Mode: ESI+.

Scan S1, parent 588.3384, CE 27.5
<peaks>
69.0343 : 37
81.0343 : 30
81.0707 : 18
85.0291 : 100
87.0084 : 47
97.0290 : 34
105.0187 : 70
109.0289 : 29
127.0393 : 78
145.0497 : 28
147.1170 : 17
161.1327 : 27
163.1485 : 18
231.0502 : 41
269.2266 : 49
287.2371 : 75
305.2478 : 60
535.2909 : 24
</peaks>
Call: C29H50NO11+; most likely C29H46O11 as [M+NH4]+. No structure assigned. Class: Prenol lipids. Estimated probability 0.99.
Fragment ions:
  69.0343 C4H5O+
  81.0343 C5H5O+
  81.0707 C6H9+
  85.0291 C4H5O2+
  87.0084 C3H3O3+
  97.0290 C5H5O2+
  105.0187 C3H5O4+
  109.0289 C6H5O2+
  127.0393 C6H7O3+
  145.0497 C6H9O4+
  147.1170 C11H15+
  161.1327 C12H17+
  163.1485 C12H19+
  231.0502 C9H11O7+
  269.2266 C20H29+
  287.2371 C20H31O+
  305.2478 C20H33O2+
  535.2909 C29H43O9+ loss of 2 H2O + NH3

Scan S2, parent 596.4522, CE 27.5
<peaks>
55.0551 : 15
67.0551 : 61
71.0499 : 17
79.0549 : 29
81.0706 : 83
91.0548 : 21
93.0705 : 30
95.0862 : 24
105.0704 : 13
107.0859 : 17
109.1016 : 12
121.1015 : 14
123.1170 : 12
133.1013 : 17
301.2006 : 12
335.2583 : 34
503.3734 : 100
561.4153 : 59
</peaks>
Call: C34H62NO7+; most likely C34H58O7 as [M+NH4]+. No structure assigned. Estimated probability 0.91.
Fragment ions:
  55.0551 C4H7+
  67.0551 C5H7+
  71.0499 C4H7O+
  79.0549 C6H7+
  81.0706 C6H9+
  91.0548 C7H7+
  93.0705 C7H9+
  95.0862 C7H11+
  105.0704 C8H9+
  107.0859 C8H11+
  109.1016 C8H13+
  121.1015 C9H13+
  123.1170 C9H15+
  133.1013 C10H13+
  335.2583 C21H35O3+
  503.3734 C31H51O5+ loss of C3H11NO2
  561.4153 C34H57O6+ loss of H2O + NH3

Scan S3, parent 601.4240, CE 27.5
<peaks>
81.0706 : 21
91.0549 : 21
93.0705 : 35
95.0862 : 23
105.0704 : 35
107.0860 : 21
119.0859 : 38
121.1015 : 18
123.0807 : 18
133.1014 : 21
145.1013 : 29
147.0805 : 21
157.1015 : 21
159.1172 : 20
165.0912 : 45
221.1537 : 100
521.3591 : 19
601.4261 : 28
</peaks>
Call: The ion is C40H57O4+. Class: Prenol lipids. Estimated probability 0.98.
Fragment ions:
  81.0706 C6H9+
  91.0549 C7H7+
  93.0705 C7H9+
  95.0862 C7H11+
  105.0704 C8H9+
  107.0860 C8H11+
  119.0859 C9H11+
  121.1015 C9H13+
  123.0807 C8H11O+
  133.1014 C10H13+
  145.1013 C11H13+
  147.0805 C10H11O+
  157.1015 C12H13+
  159.1172 C12H15+
  165.0912 C10H13O2+
  221.1537 C14H21O2+
  601.4261 C40H57O4+ precursor

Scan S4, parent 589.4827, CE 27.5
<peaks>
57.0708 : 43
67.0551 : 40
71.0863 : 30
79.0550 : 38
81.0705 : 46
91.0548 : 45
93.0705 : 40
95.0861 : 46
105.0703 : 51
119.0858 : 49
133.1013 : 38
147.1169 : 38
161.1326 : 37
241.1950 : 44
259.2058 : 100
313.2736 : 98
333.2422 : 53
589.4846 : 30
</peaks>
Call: C37H65O5+; most likely C37H64O5 as [M+H]+. No structure assigned. Class: Glycerolipids. Estimated probability 0.92.
Fragment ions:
  57.0708 C4H9+
  67.0551 C5H7+
  71.0863 C5H11+
  79.0550 C6H7+
  81.0705 C6H9+
  91.0548 C7H7+
  93.0705 C7H9+
  95.0861 C7H11+
  105.0703 C8H9+
  119.0858 C9H11+
  133.1013 C10H13+
  147.1169 C11H15+
  161.1326 C12H17+
  241.1950 C18H25+
  259.2058 C18H27O+
  589.4846 C37H65O5+ precursor

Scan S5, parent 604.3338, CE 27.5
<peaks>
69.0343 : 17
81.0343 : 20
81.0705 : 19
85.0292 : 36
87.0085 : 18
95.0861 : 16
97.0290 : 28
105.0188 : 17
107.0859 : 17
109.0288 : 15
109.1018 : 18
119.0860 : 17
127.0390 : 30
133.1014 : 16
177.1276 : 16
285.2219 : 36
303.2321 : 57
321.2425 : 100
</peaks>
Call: C29H50NO12+; most likely C29H46O12 as [M+NH4]+. No structure assigned. Estimated probability 0.97.
Fragment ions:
  69.0343 C4H5O+
  81.0343 C5H5O+
  81.0705 C6H9+
  85.0292 C4H5O2+
  87.0085 C3H3O3+
  95.0861 C7H11+
  97.0290 C5H5O2+
  105.0188 C3H5O4+
  107.0859 C8H11+
  109.0288 C6H5O2+
  109.1018 C8H13+
  119.0860 C9H11+
  127.0390 C6H7O3+
  133.1014 C10H13+
  177.1276 C12H17O+
  285.2219 C20H29O+
  303.2321 C20H31O2+
  321.2425 C20H33O3+

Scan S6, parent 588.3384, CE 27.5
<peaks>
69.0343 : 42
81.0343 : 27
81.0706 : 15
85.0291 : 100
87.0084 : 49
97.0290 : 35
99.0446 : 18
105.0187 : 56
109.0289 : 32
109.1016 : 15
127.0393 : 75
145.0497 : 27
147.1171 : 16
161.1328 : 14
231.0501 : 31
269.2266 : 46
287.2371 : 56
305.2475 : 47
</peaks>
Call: C29H50NO11+; most likely C29H46O11 as [M+NH4]+. No structure assigned. Class: Prenol lipids. Estimated probability 0.99.
Fragment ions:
  69.0343 C4H5O+
  81.0343 C5H5O+
  81.0706 C6H9+
  85.0291 C4H5O2+
  87.0084 C3H3O3+
  97.0290 C5H5O2+
  99.0446 C5H7O2+
  105.0187 C3H5O4+
  109.0289 C6H5O2+
  109.1016 C8H13+
  127.0393 C6H7O3+
  145.0497 C6H9O4+
  147.1171 C11H15+
  161.1328 C12H17+
  231.0501 C9H11O7+
  269.2266 C20H29+
  287.2371 C20H31O+

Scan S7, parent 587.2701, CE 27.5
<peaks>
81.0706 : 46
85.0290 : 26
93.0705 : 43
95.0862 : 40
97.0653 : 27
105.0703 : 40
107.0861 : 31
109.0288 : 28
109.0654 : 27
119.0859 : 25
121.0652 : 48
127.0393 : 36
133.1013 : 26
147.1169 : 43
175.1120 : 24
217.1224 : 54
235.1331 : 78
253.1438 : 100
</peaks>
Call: Ion formula probably C28H43O13+. Estimated probability 0.85.
Fragment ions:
  81.0706 C6H9+
  85.0290 C4H5O2+
  93.0705 C7H9+
  95.0862 C7H11+
  97.0653 C6H9O+
  105.0703 C8H9+
  107.0861 C8H11+
  109.0288 C6H5O2+
  109.0654 C7H9O+
  119.0859 C9H11+
  121.0652 C8H9O+
  127.0393 C6H7O3+
  133.1013 C10H13+
  147.1169 C11H15+
  175.1120 C12H15O+
  217.1224 C14H17O2+
  235.1331 C14H19O3+
  253.1438 C14H21O4+

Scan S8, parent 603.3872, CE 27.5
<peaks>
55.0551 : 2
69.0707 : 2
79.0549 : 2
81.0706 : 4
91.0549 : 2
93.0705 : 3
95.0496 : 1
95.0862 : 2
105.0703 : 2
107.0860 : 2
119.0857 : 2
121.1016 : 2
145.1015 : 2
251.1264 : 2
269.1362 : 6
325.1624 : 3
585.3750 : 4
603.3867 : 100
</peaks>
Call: C33H56NaO8+; most likely C33H56O8 as [M+Na]+. No structure assigned. Estimated probability 0.97.
Fragment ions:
  55.0551 C4H7+
  69.0707 C5H9+
  79.0549 C6H7+
  81.0706 C6H9+
  91.0549 C7H7+
  93.0705 C7H9+
  95.0496 C6H7O+
  95.0862 C7H11+
  105.0703 C8H9+
  107.0860 C8H11+
  119.0857 C9H11+
  121.1016 C9H13+
  145.1015 C11H13+
  251.1264 C12H20NaO4+
  269.1362 C12H22NaO5+
  325.1624 C15H26NaO6+
  603.3867 C33H56NaO8+ precursor

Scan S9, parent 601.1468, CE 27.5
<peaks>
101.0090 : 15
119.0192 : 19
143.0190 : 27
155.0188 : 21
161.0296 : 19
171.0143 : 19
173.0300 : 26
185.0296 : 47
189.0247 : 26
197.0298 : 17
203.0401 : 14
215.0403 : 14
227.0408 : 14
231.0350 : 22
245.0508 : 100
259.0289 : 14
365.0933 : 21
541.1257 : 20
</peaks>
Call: No confident match or formula.

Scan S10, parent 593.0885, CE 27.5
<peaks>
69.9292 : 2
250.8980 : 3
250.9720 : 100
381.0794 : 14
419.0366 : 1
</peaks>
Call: Unassigned.

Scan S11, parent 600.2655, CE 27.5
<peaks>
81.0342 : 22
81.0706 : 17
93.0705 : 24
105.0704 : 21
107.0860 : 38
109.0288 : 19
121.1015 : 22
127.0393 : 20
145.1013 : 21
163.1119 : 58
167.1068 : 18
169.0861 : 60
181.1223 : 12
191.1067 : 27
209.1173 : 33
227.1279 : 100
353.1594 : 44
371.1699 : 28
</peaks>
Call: C28H42NO13+; most likely C28H38O13 as [M+NH4]+. No structure assigned. Estimated probability 0.98.
Fragment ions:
  81.0342 C5H5O+
  81.0706 C6H9+
  93.0705 C7H9+
  105.0704 C8H9+
  107.0860 C8H11+
  109.0288 C6H5O2+
  121.1015 C9H13+
  127.0393 C6H7O3+
  145.1013 C11H13+
  163.1119 C11H15O+
  167.1068 C10H15O2+
  169.0861 C9H13O3+
  181.1223 C11H17O2+
  191.1067 C12H15O2+
  209.1173 C12H17O3+
  227.1279 C12H19O4+

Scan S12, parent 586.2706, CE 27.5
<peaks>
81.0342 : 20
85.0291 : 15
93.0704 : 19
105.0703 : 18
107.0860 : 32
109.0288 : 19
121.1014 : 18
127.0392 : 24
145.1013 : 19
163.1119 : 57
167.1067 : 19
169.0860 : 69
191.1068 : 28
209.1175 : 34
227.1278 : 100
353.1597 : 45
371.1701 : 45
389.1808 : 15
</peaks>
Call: C24H44NO15+; most likely C24H40O15 as [M+NH4]+. No structure assigned. Estimated probability 0.97.
Fragment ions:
  81.0342 C5H5O+
  85.0291 C4H5O2+
  93.0704 C7H9+
  105.0703 C8H9+
  107.0860 C8H11+
  109.0288 C6H5O2+
  121.1014 C9H13+
  127.0392 C6H7O3+
  145.1013 C11H13+
  163.1119 C11H15O+
  167.1067 C10H15O2+
  169.0860 C9H13O3+
  191.1068 C12H15O2+
  209.1175 C12H17O3+
  227.1278 C12H19O4+
  389.1808 C18H29O9+

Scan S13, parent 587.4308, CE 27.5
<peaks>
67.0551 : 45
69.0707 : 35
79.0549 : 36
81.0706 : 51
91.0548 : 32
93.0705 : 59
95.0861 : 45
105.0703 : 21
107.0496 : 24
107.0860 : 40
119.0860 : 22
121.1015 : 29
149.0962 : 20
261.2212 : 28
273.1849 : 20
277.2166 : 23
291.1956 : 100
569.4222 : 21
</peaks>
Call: The ion is C36H59O6+. Estimated probability 0.93.
Fragment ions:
  67.0551 C5H7+
  69.0707 C5H9+
  79.0549 C6H7+
  81.0706 C6H9+
  91.0548 C7H7+
  93.0705 C7H9+
  95.0861 C7H11+
  105.0703 C8H9+
  107.0496 C7H7O+
  107.0860 C8H11+
  119.0860 C9H11+
  121.1015 C9H13+
  149.0962 C10H13O+
  273.1849 C18H25O2+
  277.2166 C18H29O2+
  291.1956 C18H27O3+
  569.4222 C36H57O5+ loss of H2O

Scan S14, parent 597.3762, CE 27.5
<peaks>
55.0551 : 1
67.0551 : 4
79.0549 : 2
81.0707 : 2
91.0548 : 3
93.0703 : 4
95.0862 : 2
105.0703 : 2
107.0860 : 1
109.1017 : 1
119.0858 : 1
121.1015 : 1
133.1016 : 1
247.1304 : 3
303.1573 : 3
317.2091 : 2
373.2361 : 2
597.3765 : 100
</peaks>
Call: C34H54NaO7+; most likely C34H54O7 as [M+Na]+. No structure assigned. Estimated probability 0.93.
Fragment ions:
  55.0551 C4H7+
  67.0551 C5H7+
  79.0549 C6H7+
  81.0707 C6H9+
  91.0548 C7H7+
  93.0703 C7H9+
  95.0862 C7H11+
  105.0703 C8H9+
  107.0860 C8H11+
  109.1017 C8H13+
  119.0858 C9H11+
  121.1015 C9H13+
  133.1016 C10H13+
  247.1304 C13H20NaO3+
  303.1573 C16H24NaO4+
  317.2091 C18H30NaO3+
  373.2361 C21H34NaO4+
  597.3765 C34H54NaO7+ precursor

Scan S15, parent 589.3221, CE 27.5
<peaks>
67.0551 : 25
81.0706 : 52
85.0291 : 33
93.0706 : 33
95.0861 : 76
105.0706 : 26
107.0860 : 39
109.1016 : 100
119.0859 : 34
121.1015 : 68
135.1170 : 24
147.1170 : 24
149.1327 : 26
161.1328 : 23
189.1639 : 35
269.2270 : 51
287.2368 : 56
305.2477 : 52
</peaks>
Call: C29H49O12+; most likely C29H48O12 as [M+H]+. No structure assigned. Class: Prenol lipids. Estimated probability 0.92.
Fragment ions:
  67.0551 C5H7+
  81.0706 C6H9+
  85.0291 C4H5O2+
  93.0706 C7H9+
  95.0861 C7H11+
  105.0706 C8H9+
  107.0860 C8H11+
  109.1016 C8H13+
  119.0859 C9H11+
  121.1015 C9H13+
  135.1170 C10H15+
  147.1170 C11H15+
  149.1327 C11H17+
  161.1328 C12H17+
  189.1639 C14H21+
  269.2270 C20H29+
  305.2477 C20H33O2+

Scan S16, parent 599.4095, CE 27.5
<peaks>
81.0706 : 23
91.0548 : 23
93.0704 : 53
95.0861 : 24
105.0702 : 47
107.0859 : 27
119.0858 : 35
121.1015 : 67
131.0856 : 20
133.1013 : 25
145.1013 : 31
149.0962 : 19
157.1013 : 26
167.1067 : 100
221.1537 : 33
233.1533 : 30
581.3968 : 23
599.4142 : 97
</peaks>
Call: The ion is C40H55O4+. Class: Prenol lipids. Estimated probability 0.94.
Fragment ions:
  81.0706 C6H9+
  91.0548 C7H7+
  93.0704 C7H9+
  95.0861 C7H11+
  105.0702 C8H9+
  107.0859 C8H11+
  119.0858 C9H11+
  121.1015 C9H13+
  131.0856 C10H11+
  133.1013 C10H13+
  145.1013 C11H13+
  149.0962 C10H13O+
  157.1013 C12H13+
  167.1067 C10H15O2+
  221.1537 C14H21O2+
  599.4142 C40H55O4+ precursor

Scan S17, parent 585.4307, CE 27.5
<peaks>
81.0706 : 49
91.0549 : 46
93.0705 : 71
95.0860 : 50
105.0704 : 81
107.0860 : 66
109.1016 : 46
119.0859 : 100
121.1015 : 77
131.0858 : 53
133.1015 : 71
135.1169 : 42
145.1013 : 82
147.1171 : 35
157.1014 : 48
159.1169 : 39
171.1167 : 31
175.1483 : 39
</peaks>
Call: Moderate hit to Antheraxanthin, CC(C=CC=C(C)C=CC1=C(C)CC(O)CC1(C)C)=CC=CC=C(C)C=CC=C(C)C=CC12OC1(C)CC(O)CC2(C)C; C40H56O3 as [M+H]+. The formula is firmer than the structure.
Fragment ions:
  93.0705 C7H9+
  95.0860 C7H11+
  105.0704 C8H9+
  107.0860 C8H11+
  109.1016 C8H13+
  119.0859 C9H11+
  121.1015 C9H13+
  131.0858 C10H11+
  133.1015 C10H13+
  135.1169 C10H15+
  145.1013 C11H13+
  147.1171 C11H15+
  157.1014 C12H13+
  159.1169 C12H15+
  171.1167 C13H15+
  175.1483 C13H19+

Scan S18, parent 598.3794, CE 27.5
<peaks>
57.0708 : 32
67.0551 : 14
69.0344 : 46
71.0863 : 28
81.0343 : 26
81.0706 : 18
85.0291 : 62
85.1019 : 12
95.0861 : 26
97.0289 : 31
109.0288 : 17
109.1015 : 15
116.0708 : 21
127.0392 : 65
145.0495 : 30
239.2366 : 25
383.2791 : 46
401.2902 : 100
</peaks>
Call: The ion is C28H56NO12+. Estimated probability 1.00.
Fragment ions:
  57.0708 C4H9+
  67.0551 C5H7+
  69.0344 C4H5O+
  71.0863 C5H11+
  81.0343 C5H5O+
  81.0706 C6H9+
  85.0291 C4H5O2+
  85.1019 C6H13+
  95.0861 C7H11+
  97.0289 C5H5O2+
  109.0288 C6H5O2+
  109.1015 C8H13+
  127.0392 C6H7O3+
  145.0495 C6H9O4+
  401.2902 C22H41O6+

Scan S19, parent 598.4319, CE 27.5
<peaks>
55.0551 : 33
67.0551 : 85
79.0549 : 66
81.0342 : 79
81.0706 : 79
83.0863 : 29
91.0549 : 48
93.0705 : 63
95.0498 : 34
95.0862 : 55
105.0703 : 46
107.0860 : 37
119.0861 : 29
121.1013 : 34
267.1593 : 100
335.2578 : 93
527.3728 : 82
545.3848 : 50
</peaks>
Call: C33H60NO8+; most likely C33H56O8 as [M+NH4]+. No structure assigned. Estimated probability 0.93.
Fragment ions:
  55.0551 C4H7+
  67.0551 C5H7+
  79.0549 C6H7+
  81.0342 C5H5O+
  81.0706 C6H9+
  83.0863 C6H11+
  91.0549 C7H7+
  93.0705 C7H9+
  95.0498 C6H7O+
  95.0862 C7H11+
  105.0703 C8H9+
  107.0860 C8H11+
  119.0861 C9H11+
  121.1013 C9H13+
  267.1593 C15H23O4+
  545.3848 C33H53O6+ loss of 2 H2O + NH3

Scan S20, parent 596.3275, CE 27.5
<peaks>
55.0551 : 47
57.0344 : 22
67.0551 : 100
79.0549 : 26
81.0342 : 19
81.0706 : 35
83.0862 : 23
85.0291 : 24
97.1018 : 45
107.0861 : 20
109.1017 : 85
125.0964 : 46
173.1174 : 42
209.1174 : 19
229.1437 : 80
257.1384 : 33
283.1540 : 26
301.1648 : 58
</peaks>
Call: C27H50NO13+; most likely C27H46O13 as [M+NH4]+. No structure assigned. Estimated probability 0.93.
Fragment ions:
  55.0551 C4H7+
  57.0344 C3H5O+
  67.0551 C5H7+
  79.0549 C6H7+
  81.0342 C5H5O+
  81.0706 C6H9+
  83.0862 C6H11+
  85.0291 C4H5O2+
  97.1018 C7H13+
  107.0861 C8H11+
  109.1017 C8H13+
  125.0964 C8H13O+
  173.1174 C9H17O3+
  209.1174 C12H17O3+
  229.1437 C12H21O4+
  257.1384 C13H21O5+
  301.1648 C15H25O6+

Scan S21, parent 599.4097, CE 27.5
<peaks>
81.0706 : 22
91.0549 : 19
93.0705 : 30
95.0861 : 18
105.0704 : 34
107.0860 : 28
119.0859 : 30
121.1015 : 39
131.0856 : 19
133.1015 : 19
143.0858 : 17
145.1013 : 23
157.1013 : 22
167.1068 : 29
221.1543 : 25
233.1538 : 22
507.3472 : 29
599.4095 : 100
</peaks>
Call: The ion is C40H55O4+. Class: Prenol lipids. Estimated probability 0.94.
Fragment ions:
  81.0706 C6H9+
  91.0549 C7H7+
  93.0705 C7H9+
  95.0861 C7H11+
  105.0704 C8H9+
  107.0860 C8H11+
  119.0859 C9H11+
  121.1015 C9H13+
  131.0856 C10H11+
  133.1015 C10H13+
  143.0858 C11H11+
  145.1013 C11H13+
  157.1013 C12H13+
  167.1068 C10H15O2+
  221.1543 C14H21O2+
  233.1538 C15H21O2+
  507.3472 C33H47O4+ loss of C7H8
  599.4095 C40H55O4+ precursor

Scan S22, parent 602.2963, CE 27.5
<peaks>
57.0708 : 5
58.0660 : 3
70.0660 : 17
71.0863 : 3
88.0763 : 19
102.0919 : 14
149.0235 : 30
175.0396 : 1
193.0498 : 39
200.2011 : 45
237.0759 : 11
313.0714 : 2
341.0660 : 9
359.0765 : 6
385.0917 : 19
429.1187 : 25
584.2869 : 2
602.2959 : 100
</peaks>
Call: Precursor ion composition C32H44NO10+; no structure assigned.
Fragment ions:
  57.0708 C4H9+
  58.0660 C3H8N+
  70.0660 C4H8N+
  71.0863 C5H11+
  88.0763 C4H10NO+
  102.0919 C5H12NO+
  149.0235 C8H5O3+
  193.0498 C10H9O4+
  200.2011 C12H26NO+
  237.0759 C12H13O5+
  313.0714 C17H13O6+
  341.0660 C18H13O7+
  359.0765 C18H15O8+
  429.1187 C22H21O9+
  584.2869 C32H42NO9+ loss of H2O
  602.2959 C32H44NO10+ precursor

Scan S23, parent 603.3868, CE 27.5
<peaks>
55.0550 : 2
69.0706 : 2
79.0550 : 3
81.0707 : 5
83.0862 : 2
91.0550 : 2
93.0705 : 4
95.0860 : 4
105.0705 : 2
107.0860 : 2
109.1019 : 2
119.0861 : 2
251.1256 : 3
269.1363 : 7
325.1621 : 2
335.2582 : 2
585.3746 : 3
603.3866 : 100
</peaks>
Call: C33H56NaO8+; most likely C33H56O8 as [M+Na]+. No structure assigned. Estimated probability 0.97.
Fragment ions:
  55.0550 C4H7+
  69.0706 C5H9+
  79.0550 C6H7+
  81.0707 C6H9+
  83.0862 C6H11+
  91.0550 C7H7+
  93.0705 C7H9+
  95.0860 C7H11+
  105.0705 C8H9+
  107.0860 C8H11+
  109.1019 C8H13+
  119.0861 C9H11+
  251.1256 C12H20NaO4+
  269.1363 C12H22NaO5+
  335.2582 C21H35O3+
  603.3866 C33H56NaO8+ precursor

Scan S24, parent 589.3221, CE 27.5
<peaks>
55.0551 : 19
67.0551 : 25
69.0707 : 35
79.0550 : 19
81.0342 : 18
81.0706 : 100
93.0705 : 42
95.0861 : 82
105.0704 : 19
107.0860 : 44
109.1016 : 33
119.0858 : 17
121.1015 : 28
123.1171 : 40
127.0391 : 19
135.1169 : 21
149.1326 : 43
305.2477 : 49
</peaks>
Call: C29H49O12+; most likely C29H48O12 as [M+H]+. No structure assigned. Class: Prenol lipids. Estimated probability 0.95.
Fragment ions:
  55.0551 C4H7+
  67.0551 C5H7+
  69.0707 C5H9+
  79.0550 C6H7+
  81.0342 C5H5O+
  81.0706 C6H9+
  93.0705 C7H9+
  95.0861 C7H11+
  105.0704 C8H9+
  107.0860 C8H11+
  109.1016 C8H13+
  119.0858 C9H11+
  121.1015 C9H13+
  123.1171 C9H15+
  127.0391 C6H7O3+
  135.1169 C10H15+
  149.1326 C11H17+
  305.2477 C20H33O2+

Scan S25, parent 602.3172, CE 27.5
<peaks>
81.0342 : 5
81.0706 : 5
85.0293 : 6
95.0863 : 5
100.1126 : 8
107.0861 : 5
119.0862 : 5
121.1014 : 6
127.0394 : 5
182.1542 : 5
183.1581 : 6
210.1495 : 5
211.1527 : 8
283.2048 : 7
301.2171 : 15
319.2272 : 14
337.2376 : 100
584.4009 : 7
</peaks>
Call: C29H48NO12+; most likely C29H44O12 as [M+NH4]+. No structure assigned. Class: Prenol lipids. Estimated probability 0.96.
Fragment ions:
  81.0342 C5H5O+
  81.0706 C6H9+
  85.0293 C4H5O2+
  95.0863 C7H11+
  107.0861 C8H11+
  119.0862 C9H11+
  121.1014 C9H13+
  127.0394 C6H7O3+
  182.1542 C11H20NO+
  210.1495 C12H20NO2+
  301.2171 C20H29O2+
  319.2272 C20H31O3+
  337.2376 C20H33O4+

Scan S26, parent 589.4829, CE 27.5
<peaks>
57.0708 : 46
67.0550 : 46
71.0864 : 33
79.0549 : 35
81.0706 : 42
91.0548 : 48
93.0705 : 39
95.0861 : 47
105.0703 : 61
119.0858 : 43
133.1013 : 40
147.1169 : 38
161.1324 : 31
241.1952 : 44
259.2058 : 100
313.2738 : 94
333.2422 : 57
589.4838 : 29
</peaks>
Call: C37H65O5+; most likely C37H64O5 as [M+H]+. No structure assigned. Estimated probability 0.92.
Fragment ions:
  57.0708 C4H9+
  67.0550 C5H7+
  71.0864 C5H11+
  79.0549 C6H7+
  81.0706 C6H9+
  91.0548 C7H7+
  93.0705 C7H9+
  95.0861 C7H11+
  105.0703 C8H9+
  119.0858 C9H11+
  133.1013 C10H13+
  147.1169 C11H15+
  161.1324 C12H17+
  241.1952 C18H25+
  259.2058 C18H27O+
  589.4838 C37H65O5+ precursor

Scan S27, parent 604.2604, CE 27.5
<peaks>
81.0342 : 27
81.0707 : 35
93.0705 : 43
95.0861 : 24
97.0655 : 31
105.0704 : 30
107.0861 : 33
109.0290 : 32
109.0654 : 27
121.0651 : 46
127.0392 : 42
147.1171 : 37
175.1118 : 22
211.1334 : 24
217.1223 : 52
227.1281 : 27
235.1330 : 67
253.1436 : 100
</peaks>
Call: The ion is C27H42NO14+. Estimated probability 0.94.
Fragment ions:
  81.0342 C5H5O+
  81.0707 C6H9+
  93.0705 C7H9+
  95.0861 C7H11+
  97.0655 C6H9O+
  105.0704 C8H9+
  107.0861 C8H11+
  109.0290 C6H5O2+
  109.0654 C7H9O+
  121.0651 C8H9O+
  127.0392 C6H7O3+
  147.1171 C11H15+
  175.1118 C12H15O+
  211.1334 C12H19O3+
  217.1223 C14H17O2+
  227.1281 C12H19O4+
  235.1330 C14H19O3+
  253.1436 C14H21O4+

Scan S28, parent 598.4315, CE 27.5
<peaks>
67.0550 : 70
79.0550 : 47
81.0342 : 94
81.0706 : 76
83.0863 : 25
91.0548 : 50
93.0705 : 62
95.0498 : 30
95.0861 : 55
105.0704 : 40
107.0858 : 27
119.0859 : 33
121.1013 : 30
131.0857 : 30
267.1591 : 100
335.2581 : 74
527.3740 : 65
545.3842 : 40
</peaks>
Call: C33H60NO8+; most likely C33H56O8 as [M+NH4]+. No structure assigned. Estimated probability 0.93.
Fragment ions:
  67.0550 C5H7+
  79.0550 C6H7+
  81.0342 C5H5O+
  81.0706 C6H9+
  83.0863 C6H11+
  91.0548 C7H7+
  93.0705 C7H9+
  95.0498 C6H7O+
  95.0861 C7H11+
  105.0704 C8H9+
  107.0858 C8H11+
  119.0859 C9H11+
  121.1013 C9H13+
  131.0857 C10H11+
  267.1591 C15H23O4+
  527.3740 C33H51O5+ loss of H9NO3
  545.3842 C33H53O6+ loss of 2 H2O + NH3

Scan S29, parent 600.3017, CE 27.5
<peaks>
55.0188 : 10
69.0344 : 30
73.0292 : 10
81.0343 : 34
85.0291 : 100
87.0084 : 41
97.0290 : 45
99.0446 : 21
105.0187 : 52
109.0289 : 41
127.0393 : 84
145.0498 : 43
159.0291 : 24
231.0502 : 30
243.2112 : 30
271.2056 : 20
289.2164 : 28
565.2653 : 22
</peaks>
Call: C29H46NO12+; most likely C29H42O12 as [M+NH4]+. No structure assigned. Estimated probability 0.99.
Fragment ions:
  55.0188 C3H3O+
  69.0344 C4H5O+
  73.0292 C3H5O2+
  81.0343 C5H5O+
  85.0291 C4H5O2+
  87.0084 C3H3O3+
  97.0290 C5H5O2+
  99.0446 C5H7O2+
  105.0187 C3H5O4+
  109.0289 C6H5O2+
  127.0393 C6H7O3+
  145.0498 C6H9O4+
  159.0291 C6H7O5+
  231.0502 C9H11O7+
  243.2112 C18H27+
  289.2164 C19H29O2+
  565.2653 C29H41O11+ loss of H2O + NH3

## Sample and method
Organism listed for the study: Canna indica
Mass spectrometer: Q Exactive
Project: Reference metabolome of Canna indica, several tissues, redundant spectra removed
